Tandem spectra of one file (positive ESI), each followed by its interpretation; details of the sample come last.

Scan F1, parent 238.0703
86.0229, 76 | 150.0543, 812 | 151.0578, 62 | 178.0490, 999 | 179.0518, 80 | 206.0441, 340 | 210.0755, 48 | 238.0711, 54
The ion is C11H12NO5+. Confidence 0.95. RT = 547 s.
Fragment ions: 86.0229: C3H4NO2+ loss of C8H8O3 | 150.0543: C8H8NO2+ loss of C3H4O3 | 178.0490: C9H8NO3+ loss of C2H4O2 | 206.0441: C10H8NO4+ loss of CH4O | 210.0755: C10H12NO4+ loss of CO | 238.0711: C11H12NO5+ (precursor)

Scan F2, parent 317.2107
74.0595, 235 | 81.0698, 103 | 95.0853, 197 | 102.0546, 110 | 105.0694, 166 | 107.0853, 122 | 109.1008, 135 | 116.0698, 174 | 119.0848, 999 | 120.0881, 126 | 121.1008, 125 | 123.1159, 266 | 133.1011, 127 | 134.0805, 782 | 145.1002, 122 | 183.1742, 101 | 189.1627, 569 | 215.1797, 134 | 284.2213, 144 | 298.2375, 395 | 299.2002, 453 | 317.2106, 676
The ion is C20H29O3+. Confidence 1.00. RT = 554 s.
Fragment ions: 81.0698: C6H9+ | 95.0853: C7H11+ | 105.0694: C8H9+ | 107.0853: C8H11+ | 109.1008: C8H13+ | 119.0848: C9H11+ loss of C11H18O3 | 121.1008: C9H13+ loss of C11H16O3 | 123.1159: C9H15+ loss of C11H14O3 | 133.1011: C10H13+ loss of C10H16O3 | 145.1002: C11H13+ loss of C9H16O3 | 183.1742: C12H23O+ loss of C8H6O2 | 189.1627: C14H21+ loss of C6H8O3 | 215.1797: C16H23+ loss of C4H6O3 | 299.2002: C20H27O2+ loss of H2O | 317.2106: C20H29O3+ (precursor)
Structure candidates for C20H28O3 [M+H]+, most likely first: hydroxyretinoate, CC(C=CC1=C(C)C(O)CCC1(C)C)=CC=CC(C)=CC(=O)O, p=21% | CC(C=CC1=C(C)CC(O)CC1(C)C)=CC=CC(C)=CC(=O)O, p=5% | C=C1CCC2C(C)(C)C(O)CCC2(C)C1C=CC1=CC(=O)OC1, p=3% | none of these, p=71%

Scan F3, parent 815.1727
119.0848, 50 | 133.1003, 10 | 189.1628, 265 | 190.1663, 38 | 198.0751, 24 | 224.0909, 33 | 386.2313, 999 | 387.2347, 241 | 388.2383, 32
Unassigned. RT = 554 s

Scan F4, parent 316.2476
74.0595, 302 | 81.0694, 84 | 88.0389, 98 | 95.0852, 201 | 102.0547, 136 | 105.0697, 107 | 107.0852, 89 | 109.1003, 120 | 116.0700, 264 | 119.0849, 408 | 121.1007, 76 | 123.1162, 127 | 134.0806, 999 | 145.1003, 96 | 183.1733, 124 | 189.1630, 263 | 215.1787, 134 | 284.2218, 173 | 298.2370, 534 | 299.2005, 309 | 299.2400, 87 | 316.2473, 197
The ion is C17H34NO4+. Likely class: Carboxylic acids and derivatives. Confidence 1.00. RT = 556 s.
Fragment ions: 74.0595: C3H8NO+ | 81.0694: C6H9+ | 88.0389: C3H6NO2+ | 95.0852: C7H11+ | 102.0547: C4H8NO2+ | 105.0697: C8H9+ | 107.0852: C8H11+ | 109.1003: C8H13+ | 116.0700: C5H10NO2+ | 119.0849: C9H11+ loss of C8H23NO4 | 121.1007: C9H13+ loss of C8H21NO4 | 123.1162: C9H15+ loss of C8H19NO4 | 134.0806: C5H12NO3+ loss of C12H22O | 145.1003: C11H13+ loss of C6H21NO4 | 183.1733: C12H23O+ loss of C5H11NO3 | 189.1630: C14H21+ loss of C3H13NO4 | 215.1787: C16H23+ loss of CH11NO4 | 284.2218: C16H30NO3+ loss of CH4O | 298.2370: C17H32NO3+ loss of H2O | 316.2473: C17H34NO4+ (precursor)

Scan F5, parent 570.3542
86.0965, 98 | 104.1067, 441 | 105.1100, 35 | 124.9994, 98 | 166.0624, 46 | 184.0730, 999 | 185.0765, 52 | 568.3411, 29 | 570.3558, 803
Level 3: LPC 22:5 | C30H52NO7P | [M+H]+. RT = 583 s.
Fragment ions: 86.0965: C5H12N+ | 104.1067: C5H14NO+ | 124.9994: C2H6O4P+ | 166.0624: C5H13NO3P+ | 184.0730: C5H15NO4P+ | 570.3558: C30H53NO7P+ (precursor)

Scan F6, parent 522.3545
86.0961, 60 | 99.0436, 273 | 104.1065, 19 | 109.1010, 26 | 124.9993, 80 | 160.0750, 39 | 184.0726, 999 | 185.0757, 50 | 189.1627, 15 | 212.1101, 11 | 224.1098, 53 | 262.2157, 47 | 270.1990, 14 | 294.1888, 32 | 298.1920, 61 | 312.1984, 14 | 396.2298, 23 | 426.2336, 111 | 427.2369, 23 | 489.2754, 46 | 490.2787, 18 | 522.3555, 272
The ion is C26H53NO7P+. Likely class: Glycerophospholipids. Confidence 1.00. RT = 592 s.
Fragment ions: 86.0961: C5H12N+ | 99.0436: C5H7O2+ | 124.9993: C2H6O4P+ | 184.0726: C5H15NO4P+ | 262.2157: C17H28NO+ | 522.3555: C26H53NO7P+ (precursor)

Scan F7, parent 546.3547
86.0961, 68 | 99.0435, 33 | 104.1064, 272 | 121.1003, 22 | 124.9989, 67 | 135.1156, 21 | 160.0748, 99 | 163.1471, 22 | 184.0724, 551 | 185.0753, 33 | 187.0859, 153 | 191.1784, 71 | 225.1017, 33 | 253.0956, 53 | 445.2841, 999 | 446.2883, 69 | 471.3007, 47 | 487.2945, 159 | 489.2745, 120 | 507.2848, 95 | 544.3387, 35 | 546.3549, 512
Fragments are those of a lysophosphatidylcholine. Mass fits LPC 20:3, C28H52NO7P, as [M+H]+. RT = 594 s.
Fragment ions: 86.0961: C5H12N+ | 104.1064: C5H14NO+ | 124.9989: C2H6O4P+ | 160.0748: C10H10NO+ | 184.0724: C5H15NO4P+ | 191.1784: C14H23+ | 445.2841: C27H42O3P+ loss of CH11NO4 | 546.3549: C28H53NO7P+ (precursor)

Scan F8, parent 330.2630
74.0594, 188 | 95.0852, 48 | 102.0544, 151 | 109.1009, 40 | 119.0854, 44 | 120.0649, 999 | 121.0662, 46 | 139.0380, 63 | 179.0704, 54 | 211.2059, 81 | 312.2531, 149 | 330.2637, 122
C18H36NO4+; most likely C18H35NO4 as [M+H]+. No structure assigned. Likely class: Carboxylic acids and derivatives. Confidence 0.98. RT = 595 s.
Fragment ions: 74.0594: C3H8NO+ | 95.0852: C7H11+ | 102.0544: C4H8NO2+ | 109.1009: C8H13+ | 119.0854: C9H11+ | 120.0649: C4H10NO3+ | 139.0380: C7H7O3+ loss of C11H29NO | 211.2059: C14H27O+ loss of C4H9NO3 | 312.2531: C18H34NO3+ loss of H2O | 330.2637: C18H36NO4+ (precursor)
Structure candidates for C18H35NO4 [M+H]+, most likely first: Thr-C14:0, CCCCCCCCCCCCCC(=O)NC(C(=O)O)C(C)O, p=19% | none of these, p=81%

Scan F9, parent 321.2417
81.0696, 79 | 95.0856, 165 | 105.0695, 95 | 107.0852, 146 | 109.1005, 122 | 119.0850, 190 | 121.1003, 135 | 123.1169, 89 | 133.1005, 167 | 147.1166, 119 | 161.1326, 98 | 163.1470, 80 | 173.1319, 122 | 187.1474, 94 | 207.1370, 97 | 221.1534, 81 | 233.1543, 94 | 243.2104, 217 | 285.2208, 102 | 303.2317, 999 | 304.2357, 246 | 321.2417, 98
C20H33O3+; most likely C20H32O3 as [M+H]+. No structure assigned. Confidence 0.89. RT = 602 s.
Fragment ions: 81.0696: C6H9+ | 95.0856: C7H11+ | 105.0695: C8H9+ | 107.0852: C8H11+ | 109.1005: C8H13+ | 119.0850: C9H11+ | 121.1003: C9H13+ | 123.1169: C9H15+ loss of C11H18O3 | 133.1005: C10H13+ loss of C10H20O3 | 147.1166: C11H15+ loss of C9H18O3 | 161.1326: C12H17+ loss of C8H16O3 | 163.1470: C12H19+ loss of C8H14O3 | 173.1319: C13H17+ loss of C7H16O3 | 187.1474: C14H19+ loss of C6H14O3 | 207.1370: C13H19O2+ loss of C7H14O | 221.1534: C14H21O2+ loss of C6H12O | 243.2104: C18H27+ loss of C2H6O3 | 285.2208: C20H29O+ loss of 2 H2O | 303.2317: C20H31O2+ loss of H2O | 321.2417: C20H33O3+ (precursor)
Structure candidates for C20H32O3 [M+H]+, most likely first: 6-Oxocativic acid, CC1=CC(=O)C2C(C)(C)CCCC2(C)C1CCC(C)CC(=O)O, p=8% | Grindelic acid, CC1=CCC2C(C)(C)CCCC2(C)C12CCC(C)(CC(=O)O)O2, p=4% | none of these, p=88%

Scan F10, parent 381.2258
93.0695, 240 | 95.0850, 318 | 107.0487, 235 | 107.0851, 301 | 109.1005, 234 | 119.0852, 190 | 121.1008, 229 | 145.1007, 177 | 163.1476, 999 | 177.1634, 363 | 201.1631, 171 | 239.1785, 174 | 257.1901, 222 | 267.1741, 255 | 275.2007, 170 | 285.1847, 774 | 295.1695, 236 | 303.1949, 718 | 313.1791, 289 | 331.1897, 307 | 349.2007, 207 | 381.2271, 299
The ion is C21H33O6+. Confidence 0.99. RT = 616 s.
Fragment ions: 93.0695: C7H9+ | 95.0850: C7H11+ | 107.0487: C7H7O+ | 107.0851: C8H11+ | 109.1005: C8H13+ | 119.0852: C9H11+ | 121.1008: C9H13+ | 145.1007: C11H13+ | 163.1476: C12H19+ | 177.1634: C13H21+ | 201.1631: C15H21+ loss of C6H12O6 | 239.1785: C18H23+ loss of C3H10O6 | 257.1901: C18H25O+ loss of C3H8O5 | 267.1741: C19H23O+ loss of C2H10O5 | 275.2007: C18H27O2+ loss of C3H6O4 | 285.1847: C19H25O2+ loss of C2H8O4 | 295.1695: C20H23O2+ loss of CH10O4 | 303.1949: C19H27O3+ loss of C2H6O3 | 313.1791: C20H25O3+ loss of CH8O3 | 331.1897: C20H27O4+ loss of CH6O2 | 349.2007: C20H29O5+ loss of CH4O | 381.2271: C21H33O6+ (precursor)

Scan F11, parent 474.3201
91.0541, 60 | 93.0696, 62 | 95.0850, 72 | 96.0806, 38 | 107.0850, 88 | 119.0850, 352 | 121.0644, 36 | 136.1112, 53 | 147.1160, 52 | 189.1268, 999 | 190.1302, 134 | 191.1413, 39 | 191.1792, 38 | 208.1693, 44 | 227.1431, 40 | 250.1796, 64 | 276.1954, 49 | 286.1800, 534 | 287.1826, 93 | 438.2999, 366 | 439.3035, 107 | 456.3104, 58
The ion is C28H44NO5+. Confidence 0.95. RT = 616 s.
Fragment ions: 91.0541: C7H7+ | 93.0696: C7H9+ | 95.0850: C7H11+ | 107.0850: C8H11+ | 119.0850: C9H11+ | 136.1112: C9H14N+ | 147.1160: C11H15+ | 189.1268: C13H17O+ | 208.1693: C13H22NO+ | 250.1796: C15H24NO2+ | 276.1954: C17H26NO2+ loss of C11H18O3 | 286.1800: C18H24NO2+ loss of C10H20O3 | 438.2999: C28H40NO3+ loss of 2 H2O | 456.3104: C28H42NO4+ loss of H2O

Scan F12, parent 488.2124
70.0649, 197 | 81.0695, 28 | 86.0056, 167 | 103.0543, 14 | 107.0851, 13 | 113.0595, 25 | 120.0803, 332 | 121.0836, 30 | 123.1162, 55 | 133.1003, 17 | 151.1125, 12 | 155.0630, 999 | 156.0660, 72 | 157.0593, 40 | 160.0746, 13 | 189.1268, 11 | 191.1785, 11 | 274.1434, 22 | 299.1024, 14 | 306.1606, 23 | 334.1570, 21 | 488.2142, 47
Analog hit: a known compound | C#CCCCC(=CCl)CCC(C)C(=O)N=C(C(=O)N1CCCC1c1nccs1)C(C)C | [M+H]+ | delta +26.0157 | +C2H2. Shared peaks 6, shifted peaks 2. That gives C26H34ClN3O2S ([M+H]+). The link is tentative. RT = 624 s.
Fragment ions: 70.0649: C4H8N+ | 86.0056: C3H4NS+ | 155.0630: C7H11N2S+ | 191.1785: C14H23+ | 488.2142: C26H35ClN3O2S+ (precursor)

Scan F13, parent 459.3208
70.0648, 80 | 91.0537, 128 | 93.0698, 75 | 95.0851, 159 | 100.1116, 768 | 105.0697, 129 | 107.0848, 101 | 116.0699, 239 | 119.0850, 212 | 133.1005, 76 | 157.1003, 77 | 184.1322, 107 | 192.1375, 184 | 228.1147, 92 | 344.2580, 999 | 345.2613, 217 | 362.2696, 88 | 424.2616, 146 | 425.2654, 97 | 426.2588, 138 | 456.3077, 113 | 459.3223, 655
C27H43N2O4+; most likely C27H42N2O4 as [M+H]+. No structure assigned. Confidence 0.96. RT = 648 s.
Fragment ions: 70.0648: C4H8N+ | 91.0537: C7H7+ | 93.0698: C7H9+ | 95.0851: C7H11+ | 100.1116: C6H14N+ | 105.0697: C8H9+ | 107.0848: C8H11+ | 116.0699: C5H10NO2+ | 119.0850: C9H11+ | 133.1005: C10H13+ | 157.1003: C12H13+ | 184.1322: C10H18NO2+ | 192.1375: C12H18NO+ | 344.2580: C22H34NO2+ loss of C5H9NO2 | 362.2696: C22H36NO3+ loss of C5H7NO | 459.3223: C27H43N2O4+ (precursor)

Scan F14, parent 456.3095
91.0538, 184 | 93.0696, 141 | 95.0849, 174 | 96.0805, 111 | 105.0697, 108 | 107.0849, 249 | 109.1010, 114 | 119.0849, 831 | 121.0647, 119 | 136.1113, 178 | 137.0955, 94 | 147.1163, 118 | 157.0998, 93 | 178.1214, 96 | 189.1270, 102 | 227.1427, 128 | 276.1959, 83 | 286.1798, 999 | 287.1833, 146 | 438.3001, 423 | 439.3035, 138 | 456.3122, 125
The ion is C28H42NO4+. Confidence 0.99. RT = 670 s.
Fragment ions: 91.0538: C7H7+ | 93.0696: C7H9+ | 95.0849: C7H11+ | 96.0805: C6H10N+ | 105.0697: C8H9+ | 107.0849: C8H11+ | 109.1010: C8H13+ | 119.0849: C9H11+ | 121.0647: C8H9O+ | 136.1113: C9H14N+ | 137.0955: C9H13O+ | 147.1163: C11H15+ | 157.0998: C12H13+ | 178.1214: C11H16NO+ | 189.1270: C13H17O+ | 227.1427: C16H19O+ | 276.1959: C17H26NO2+ loss of C11H16O2 | 286.1798: C18H24NO2+ loss of C10H18O2 | 438.3001: C28H40NO3+ loss of H2O | 456.3122: C28H42NO4+ (precursor)

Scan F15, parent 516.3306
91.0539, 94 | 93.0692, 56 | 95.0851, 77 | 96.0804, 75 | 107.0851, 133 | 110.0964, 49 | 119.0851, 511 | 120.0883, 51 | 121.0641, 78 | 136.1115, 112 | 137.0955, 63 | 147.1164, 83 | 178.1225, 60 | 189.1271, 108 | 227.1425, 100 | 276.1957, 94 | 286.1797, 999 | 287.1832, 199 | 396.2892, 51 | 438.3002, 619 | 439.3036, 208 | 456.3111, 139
The ion is C30H46NO6+. Confidence 0.96. RT = 670 s.
Fragment ions: 91.0539: C7H7+ | 93.0692: C7H9+ | 95.0851: C7H11+ | 96.0804: C6H10N+ | 107.0851: C8H11+ | 110.0964: C7H12N+ | 119.0851: C9H11+ | 121.0641: C8H9O+ | 136.1115: C9H14N+ | 137.0955: C9H13O+ | 147.1164: C11H15+ | 178.1225: C11H16NO+ | 189.1271: C13H17O+ | 227.1425: C16H19O+ | 276.1957: C17H26NO2+ | 286.1797: C18H24NO2+ | 396.2892: C26H38NO2+ loss of C4H8O4 | 438.3002: C28H40NO3+ loss of C2H6O3 | 456.3111: C28H42NO4+ loss of C2H4O2

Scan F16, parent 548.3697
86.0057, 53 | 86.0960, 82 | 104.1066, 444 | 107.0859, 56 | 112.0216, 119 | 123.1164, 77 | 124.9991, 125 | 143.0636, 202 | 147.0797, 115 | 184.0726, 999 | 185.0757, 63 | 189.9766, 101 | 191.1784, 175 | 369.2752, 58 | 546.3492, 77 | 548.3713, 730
[M+H]+ of LPC 20:2, C28H54NO7P (rule-based lipid annotation). RT = 674 s.
Fragment ions: 86.0960: C5H12N+ | 104.1066: C5H14NO+ | 107.0859: C8H11+ | 123.1164: C9H15+ | 124.9991: C2H6O4P+ | 147.0797: C10H11O+ | 184.0726: C5H15NO4P+ | 191.1784: C14H23+ | 369.2752: C18H42O5P+ loss of C10H13NO2 | 548.3713: C28H55NO7P+ (precursor)

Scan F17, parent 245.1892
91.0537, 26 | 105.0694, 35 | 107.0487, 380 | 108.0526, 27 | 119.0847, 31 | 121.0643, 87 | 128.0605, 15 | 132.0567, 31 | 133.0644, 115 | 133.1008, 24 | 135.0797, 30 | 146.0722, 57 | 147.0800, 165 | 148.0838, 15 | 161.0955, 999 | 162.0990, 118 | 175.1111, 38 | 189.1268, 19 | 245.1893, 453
The ion is C17H25O+. Confidence 0.99. RT = 677 s.
Fragment ions: 107.0487: C7H7O+ loss of C10H18 | 121.0643: C8H9O+ loss of C9H16 | 133.0644: C9H9O+ loss of C8H16 | 147.0800: C10H11O+ loss of C7H14 | 161.0955: C11H13O+ loss of C6H12 | 245.1893: C17H25O+ (precursor)

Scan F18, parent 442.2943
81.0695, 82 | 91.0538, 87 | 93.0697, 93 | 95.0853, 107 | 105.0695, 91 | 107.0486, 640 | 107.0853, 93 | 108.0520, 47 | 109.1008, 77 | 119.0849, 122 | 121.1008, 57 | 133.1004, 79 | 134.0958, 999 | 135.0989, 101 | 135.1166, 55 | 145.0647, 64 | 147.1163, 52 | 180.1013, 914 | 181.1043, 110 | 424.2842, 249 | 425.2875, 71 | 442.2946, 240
The ion is C27H40NO4+. Likely class: Macrolide lactams. Confidence 1.00. RT = 679 s.
Fragment ions: 81.0695: C6H9+ | 91.0538: C7H7+ | 93.0697: C7H9+ | 95.0853: C7H11+ | 105.0695: C8H9+ | 107.0486: C7H7O+ | 107.0853: C8H11+ | 109.1008: C8H13+ | 119.0849: C9H11+ | 121.1008: C9H13+ | 133.1004: C10H13+ | 134.0958: C9H12N+ | 135.1166: C10H15+ | 145.0647: C10H9O+ | 147.1163: C11H15+ | 180.1013: C10H14NO2+ | 424.2842: C27H38NO3+ loss of H2O | 442.2946: C27H40NO4+ (precursor)

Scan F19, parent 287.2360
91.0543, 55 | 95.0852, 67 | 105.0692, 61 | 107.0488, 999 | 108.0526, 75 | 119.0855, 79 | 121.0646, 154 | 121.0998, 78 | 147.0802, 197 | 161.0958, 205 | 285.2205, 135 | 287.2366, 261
The ion is C20H31O+. Confidence 1.00. RT = 686 s.
Fragment ions: 91.0543: C7H7+ loss of C13H24O | 95.0852: C7H11+ loss of C13H20O | 105.0692: C8H9+ loss of C12H22O | 107.0488: C7H7O+ loss of C13H24 | 119.0855: C9H11+ loss of C11H20O | 121.0646: C8H9O+ loss of C12H22 | 121.0998: C9H13+ loss of C11H18O | 147.0802: C10H11O+ loss of C10H20 | 161.0958: C11H13O+ loss of C9H18 | 287.2366: C20H31O+ (precursor)
Structure candidates for C20H30O [M+H]+, most likely first: 14-Isopropylpodocarpa-8,11,13-trien-13-ol, CC(C)c1c(O)ccc2c1CCC1C(C)(C)CCCC21C, p=15% | Ferruginol, CC(C)c1cc2c(cc1O)C1(C)CCCC(C)(C)C1CC2, p=5% | none of these, p=80%

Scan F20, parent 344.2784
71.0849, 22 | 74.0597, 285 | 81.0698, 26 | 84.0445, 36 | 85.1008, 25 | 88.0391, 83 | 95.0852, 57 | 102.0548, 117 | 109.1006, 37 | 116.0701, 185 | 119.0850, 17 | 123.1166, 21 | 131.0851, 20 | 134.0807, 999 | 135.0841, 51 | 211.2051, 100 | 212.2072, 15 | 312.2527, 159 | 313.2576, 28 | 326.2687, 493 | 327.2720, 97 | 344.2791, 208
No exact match. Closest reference: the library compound, CCCCCCCCCCCCCC(=O)NC(CCO)C(=O)O ([M+H]+ 330.2639), shifted by +14.0157 (+CH2). 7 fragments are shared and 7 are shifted. Formula C19H37NO4, [M+H]+. Most simply one more CH2 (methylated form or homolog), position undetermined. The link is tentative. RT = 692 s.
Fragment ions: 71.0849: C5H11+ | 74.0597: C3H8NO+ | 81.0698: C6H9+ | 84.0445: C4H6NO+ | 85.1008: C6H13+ | 88.0391: C3H6NO2+ | 95.0852: C7H11+ | 102.0548: C4H8NO2+ | 109.1006: C8H13+ | 116.0701: C5H10NO2+ | 123.1166: C9H15+ | 134.0807: C5H12NO3+ | 211.2051: C14H27O+ loss of C5H11NO3 | 312.2527: C18H34NO3+ loss of CH4O | 326.2687: C19H36NO3+ loss of H2O | 344.2791: C19H38NO4+ (precursor)

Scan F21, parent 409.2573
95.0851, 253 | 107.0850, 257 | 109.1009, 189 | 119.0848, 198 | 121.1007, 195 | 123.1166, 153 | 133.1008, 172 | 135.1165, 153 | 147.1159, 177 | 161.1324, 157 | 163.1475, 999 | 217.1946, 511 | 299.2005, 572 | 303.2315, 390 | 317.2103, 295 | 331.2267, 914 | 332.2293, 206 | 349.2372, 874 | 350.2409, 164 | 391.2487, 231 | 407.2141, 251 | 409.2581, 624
The ion is C23H37O6+. Confidence 1.00. RT = 693 s.
Fragment ions: 95.0851: C7H11+ | 107.0850: C8H11+ | 109.1009: C8H13+ | 119.0848: C9H11+ | 121.1007: C9H13+ | 123.1166: C9H15+ | 133.1008: C10H13+ | 135.1165: C10H15+ | 147.1159: C11H15+ | 161.1324: C12H17+ | 163.1475: C12H19+ | 217.1946: C16H25+ loss of C7H12O6 | 299.2005: C20H27O2+ loss of C3H10O4 | 303.2315: C20H31O2+ loss of C3H6O4 | 317.2103: C20H29O3+ loss of C3H8O3 | 331.2267: C21H31O3+ loss of C2H6O3 | 349.2372: C21H33O4+ loss of C2H4O2 | 391.2487: C23H35O5+ loss of H2O | 409.2581: C23H37O6+ (precursor)

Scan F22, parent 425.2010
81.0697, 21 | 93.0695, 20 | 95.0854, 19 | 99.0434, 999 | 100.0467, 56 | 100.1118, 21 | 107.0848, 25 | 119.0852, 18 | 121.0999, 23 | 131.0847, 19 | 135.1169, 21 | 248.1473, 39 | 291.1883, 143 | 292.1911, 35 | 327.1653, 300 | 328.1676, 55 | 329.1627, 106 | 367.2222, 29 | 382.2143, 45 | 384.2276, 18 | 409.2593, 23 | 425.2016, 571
Not annotated. RT = 699 s

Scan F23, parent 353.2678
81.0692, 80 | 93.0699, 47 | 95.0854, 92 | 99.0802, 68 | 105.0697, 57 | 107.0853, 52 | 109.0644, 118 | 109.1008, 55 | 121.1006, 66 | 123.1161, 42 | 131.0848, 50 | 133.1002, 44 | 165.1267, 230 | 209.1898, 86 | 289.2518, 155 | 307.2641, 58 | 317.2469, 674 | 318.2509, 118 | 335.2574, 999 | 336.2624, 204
C21H37O4+; most likely C21H36O4 as [M+H]+. No structure assigned. Confidence 0.89. RT = 703 s.
Fragment ions: 81.0692: C6H9+ | 93.0699: C7H9+ | 95.0854: C7H11+ | 99.0802: C6H11O+ | 105.0697: C8H9+ | 107.0853: C8H11+ | 109.0644: C7H9O+ | 109.1008: C8H13+ | 121.1006: C9H13+ | 123.1161: C9H15+ | 131.0848: C10H11+ | 133.1002: C10H13+ | 165.1267: C11H17O+ loss of C10H20O3 | 209.1898: C14H25O+ loss of C7H12O3 | 289.2518: C20H33O+ loss of CH2O2 + H2O | 317.2469: C21H33O2+ loss of 2 H2O | 335.2574: C21H35O3+ loss of H2O

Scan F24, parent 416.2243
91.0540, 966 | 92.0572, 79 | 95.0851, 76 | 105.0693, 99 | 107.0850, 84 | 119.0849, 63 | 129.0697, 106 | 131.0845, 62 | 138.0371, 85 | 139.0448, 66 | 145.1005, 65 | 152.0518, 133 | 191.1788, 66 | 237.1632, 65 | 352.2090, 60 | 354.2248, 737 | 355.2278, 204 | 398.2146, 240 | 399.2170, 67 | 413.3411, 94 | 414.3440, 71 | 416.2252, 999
C24H34NO3S+; most likely C24H33NO3S as [M+H]+. No structure assigned. Confidence 0.91. RT = 703 s.
Fragment ions: 91.0540: C7H7+ | 95.0851: C7H11+ | 105.0693: C8H9+ | 107.0850: C8H11+ | 119.0849: C9H11+ | 129.0697: C10H9+ | 131.0845: C10H11+ | 138.0371: C7H8NS+ | 145.1005: C11H13+ | 152.0518: C8H10NS+ | 191.1788: C14H23+ | 237.1632: C18H21+ loss of C6H13NO3S | 352.2090: C23H30NS+ loss of CH2O2 + H2O | 354.2248: C23H32NS+ loss of CH2O3 | 398.2146: C24H32NO2S+ loss of H2O | 416.2252: C24H34NO3S+ (precursor)

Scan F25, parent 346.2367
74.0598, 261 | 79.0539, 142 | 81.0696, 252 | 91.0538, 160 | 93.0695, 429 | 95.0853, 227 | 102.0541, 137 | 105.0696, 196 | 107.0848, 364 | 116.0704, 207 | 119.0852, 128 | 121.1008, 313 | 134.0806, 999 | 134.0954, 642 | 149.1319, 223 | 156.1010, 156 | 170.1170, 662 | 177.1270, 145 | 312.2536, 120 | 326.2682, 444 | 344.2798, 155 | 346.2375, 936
The ion is C21H32NO3+. Confidence 0.99. RT = 709 s.
Fragment ions: 74.0598: C3H8NO+ | 79.0539: C6H7+ | 81.0696: C6H9+ | 91.0538: C7H7+ | 93.0695: C7H9+ | 95.0853: C7H11+ | 102.0541: C4H8NO2+ | 105.0696: C8H9+ | 107.0848: C8H11+ | 116.0704: C5H10NO2+ | 119.0852: C9H11+ | 121.1008: C9H13+ | 134.0806: C5H12NO3+ | 134.0954: C9H12N+ | 149.1319: C11H17+ loss of C10H15NO3 | 156.1010: C8H14NO2+ loss of C13H18O | 170.1170: C9H16NO2+ loss of C12H16O | 177.1270: C12H17O+ loss of C9H15NO2 | 346.2375: C21H32NO3+ (precursor)

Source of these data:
Organism or sample type: Dendrilla (sponge)
Material: frozen sponge tissue
Method: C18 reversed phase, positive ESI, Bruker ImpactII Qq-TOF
Setting: Solomon Islands
Extract: dichloromethane-methanol (1:1)
Project: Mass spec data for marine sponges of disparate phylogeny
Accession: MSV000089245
